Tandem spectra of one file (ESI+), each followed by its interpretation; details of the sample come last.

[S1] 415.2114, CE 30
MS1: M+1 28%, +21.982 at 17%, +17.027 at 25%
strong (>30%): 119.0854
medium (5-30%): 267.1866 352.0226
The ion is C24H31O6+. Elutes at 1436 s.
Assigned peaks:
- 119.0854 C9H11+
Candidates, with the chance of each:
- Schizandrin, COc1cc2c(c(OC)c1OC)-c1c(cc(OC)c(OC)c1OC)CC(C)(O)C(C)C2 as [M+H-H2O]+: 0.30
- Dimethyldibenzylidene sorbitol, Cc1ccc(C2OC3COC(c4ccc(C)c(C)c4)OC3C(C(O)CO)O2)cc1C as [M+H]+: 0.05
- something else: 0.65

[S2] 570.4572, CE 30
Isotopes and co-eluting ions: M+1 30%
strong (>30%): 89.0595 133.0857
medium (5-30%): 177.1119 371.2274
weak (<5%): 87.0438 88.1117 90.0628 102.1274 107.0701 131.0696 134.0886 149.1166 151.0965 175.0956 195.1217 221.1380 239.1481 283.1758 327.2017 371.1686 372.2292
Likely formula C29H60O9 ([M+NH4]+, ion C29H64NO9+). Class: Organooxygen compounds. Elutes at 1437 s.
Assigned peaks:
- 87.0438 C4H7O2+
- 89.0595 C4H9O2+
- 133.0857 C6H13O3+
- 177.1119 C8H17O4+
- 327.2017 C14H31O8+
- 371.2274 C16H35O9+
Candidates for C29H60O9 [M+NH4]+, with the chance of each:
- CCCCCCCCCCCC(C)OCCOCCOCCOCCOCCOCCOCCOCCO: 0.26
- CCCCCCCCCCCCCOCCOCCOCCOCCOCCOCCOCCOCCO: 0.14
- CCCCCCCCCCC(CC)OCCOCCOCCOCCOCCOCCOCCOCCO (in silico): 0.04
- CCCCCCC(CCCCCC)OCCOCCOCCOCCOCCOCCOCCOCCO (in silico): 0.03
- something else: 0.53

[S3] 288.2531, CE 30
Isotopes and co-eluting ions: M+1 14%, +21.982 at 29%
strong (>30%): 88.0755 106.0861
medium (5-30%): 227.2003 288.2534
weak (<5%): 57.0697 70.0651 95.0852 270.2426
Putatively Lauryl diethanolamide (C16H33NO3, [M+H]+): C(CCCCCCCCCC)C(=O)N(CCO)CCO The spectrum does not place double bonds or branches. Elutes at 1437 s.
Assigned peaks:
- 70.0651 C4H8N+
- 88.0755 C4H10NO+
- 106.0861 C4H12NO2+
- 227.2003 C14H27O2+ (loss of C2H7NO)
- 270.2426 C16H32NO2+ (loss of H2O)
- 288.2534 C16H34NO3+ precursor

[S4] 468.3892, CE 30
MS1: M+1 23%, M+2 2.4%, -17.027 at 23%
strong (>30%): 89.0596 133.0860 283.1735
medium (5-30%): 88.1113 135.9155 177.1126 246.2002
The ion is C24H54NO7+. Elutes at 1440 s.

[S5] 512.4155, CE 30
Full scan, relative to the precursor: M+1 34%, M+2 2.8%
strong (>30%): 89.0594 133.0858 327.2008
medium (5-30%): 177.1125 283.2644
Likely formula C26H54O8 ([M+NH4]+, ion C26H58NO8+). Class: Organooxygen compounds. Elutes at 1442 s.
Assigned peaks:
- 89.0594 C4H9O2+
- 133.0858 C6H13O3+
- 177.1125 C8H17O4+
- 327.2008 C14H31O8+
Candidates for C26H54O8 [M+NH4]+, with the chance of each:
- Dodecylheptaglycol, CCCCCCCCCCCCOCCOCCOCCOCCOCCOCCOCCO: 0.30
- CCCCCCCCCCC(C)OCCOCCOCCOCCOCCOCCOCCO (in silico): 0.05
- something else: 0.65

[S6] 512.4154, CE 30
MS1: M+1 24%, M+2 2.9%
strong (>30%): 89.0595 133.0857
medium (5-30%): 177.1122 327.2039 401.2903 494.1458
Likely formula C26H54O8 ([M+NH4]+, ion C26H58NO8+). Class: Organooxygen compounds. Elutes at 1436 s.
Assigned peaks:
- 89.0595 C4H9O2+
- 133.0857 C6H13O3+
- 177.1122 C8H17O4+
Candidates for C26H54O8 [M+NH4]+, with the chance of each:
- Dodecylheptaglycol, CCCCCCCCCCCCOCCOCCOCCOCCOCCOCCOCCO: 0.30
- CCCCCCCCCCC(C)OCCOCCOCCOCCOCCOCCOCCO (in silico): 0.05
- something else: 0.65

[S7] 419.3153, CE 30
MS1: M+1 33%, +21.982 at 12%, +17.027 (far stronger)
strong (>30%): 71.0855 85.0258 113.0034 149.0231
The ion is C26H43O4+. Class: Benzene and substituted derivatives. Elutes at 1439 s.
Assigned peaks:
- 71.0855 C5H11+
- 149.0231 C8H5O3+
Candidates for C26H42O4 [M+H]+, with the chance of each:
- Diisononyl phthalate, CC(C)CCCCCCOC(=O)c1ccccc1C(=O)OCCCCCCC(C)C: 0.30
- Octyl decyl phthalate, CCCCCCCCCCOC(=O)c1ccccc1C(=O)OCCCCCCCC: 0.05
- bis(4,5-dimethylheptyl) benzene-1,2-dicarboxylate, CCC(C)C(C)CCCOC(=O)c1ccccc1C(=O)OCCCC(C)C(C)CC: 0.04
- CC(C)CCCCCCCCOC(=O)c1ccccc1C(=O)OCCCCC(C)C: 0.03
- something else: 0.58

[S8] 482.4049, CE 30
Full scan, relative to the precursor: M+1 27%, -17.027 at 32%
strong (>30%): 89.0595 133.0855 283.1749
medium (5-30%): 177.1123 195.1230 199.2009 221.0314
Likely formula C25H52O7 ([M+NH4]+, ion C25H56NO7+). Class: Organooxygen compounds. Elutes at 1437 s.
Assigned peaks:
- 195.1230 C8H19O5+
- 283.1749 C12H27O7+
Candidates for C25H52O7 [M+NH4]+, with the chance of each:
- CCCCCCCCCCCCCOCCOCCOCCOCCOCCOCCO: 0.28
- CCCCCCCCCCCC(C)OCCOCCOCCOCCOCCOCCO (in silico): 0.06
- something else: 0.66

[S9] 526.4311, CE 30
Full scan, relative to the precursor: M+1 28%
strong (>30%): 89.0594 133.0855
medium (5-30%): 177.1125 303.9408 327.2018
Likely formula C27H56O8 ([M+NH4]+, ion C27H60NO8+). Elutes at 1436 s.
Candidates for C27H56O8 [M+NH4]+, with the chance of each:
- CCCCCCCCCCCCCOCCOCCOCCOCCOCCOCCOCCO: 0.19
- CCCCCCCCCCCC(C)OCCOCCOCCOCCOCCOCCOCCO (in silico): 0.10
- something else: 0.71

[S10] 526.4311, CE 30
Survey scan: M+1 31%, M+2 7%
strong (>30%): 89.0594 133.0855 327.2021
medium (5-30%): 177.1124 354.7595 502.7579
Likely formula C27H56O8 ([M+NH4]+, ion C27H60NO8+). Class: Organooxygen compounds. Elutes at 1442 s.
Candidates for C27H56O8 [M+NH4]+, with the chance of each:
- CCCCCCCCCCCCCOCCOCCOCCOCCOCCOCCOCCO: 0.19
- CCCCCCCCCCCC(C)OCCOCCOCCOCCOCCOCCOCCO (in silico): 0.10
- something else: 0.71

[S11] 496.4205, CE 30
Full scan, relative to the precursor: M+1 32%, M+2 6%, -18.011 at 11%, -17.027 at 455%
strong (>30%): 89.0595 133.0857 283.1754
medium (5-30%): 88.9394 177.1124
Likely formula C26H54O7 ([M+NH4]+, ion C26H58NO7+). Class: Organooxygen compounds. Elutes at 1438 s.
Assigned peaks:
- 283.1754 C12H27O7+
Candidates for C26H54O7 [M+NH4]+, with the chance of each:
- 3,6,9,12,15,18-Hexaoxadotriacontan-1-ol, CCCCCCCCCCCCCCOCCOCCOCCOCCOCCOCCO: 0.30
- CCCCCCCCCCCCC(C)OCCOCCOCCOCCOCCOCCO (in silico): 0.07
- something else: 0.63

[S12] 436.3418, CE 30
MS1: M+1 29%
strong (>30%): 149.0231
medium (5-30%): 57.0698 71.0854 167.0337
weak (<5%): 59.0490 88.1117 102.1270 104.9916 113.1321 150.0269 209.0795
Likely formula C26H42O4 ([M+NH4]+, ion C26H46NO4+). Class: Benzene and substituted derivatives. Elutes at 1436 s.
Assigned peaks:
- 57.0698 C4H9+
- 71.0854 C5H11+
- 149.0231 C8H5O3+
- 167.0337 C8H7O4+

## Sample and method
Source: Caenorhabditis elegans
MS platform: Thermo Orbitrap ID-X Tribrid
Study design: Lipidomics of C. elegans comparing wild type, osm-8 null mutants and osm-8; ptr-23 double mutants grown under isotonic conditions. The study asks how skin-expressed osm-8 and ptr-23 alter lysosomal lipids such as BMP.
Sample metadata: time: day 1 adult; material: whole worms (day 1 adults); genotype: osm-8(dr170) ptr-23(dr180) double mutant; method: positive mode lipidomics, C18; medium: NGM plates with OP50, 51 mM NaCl
Data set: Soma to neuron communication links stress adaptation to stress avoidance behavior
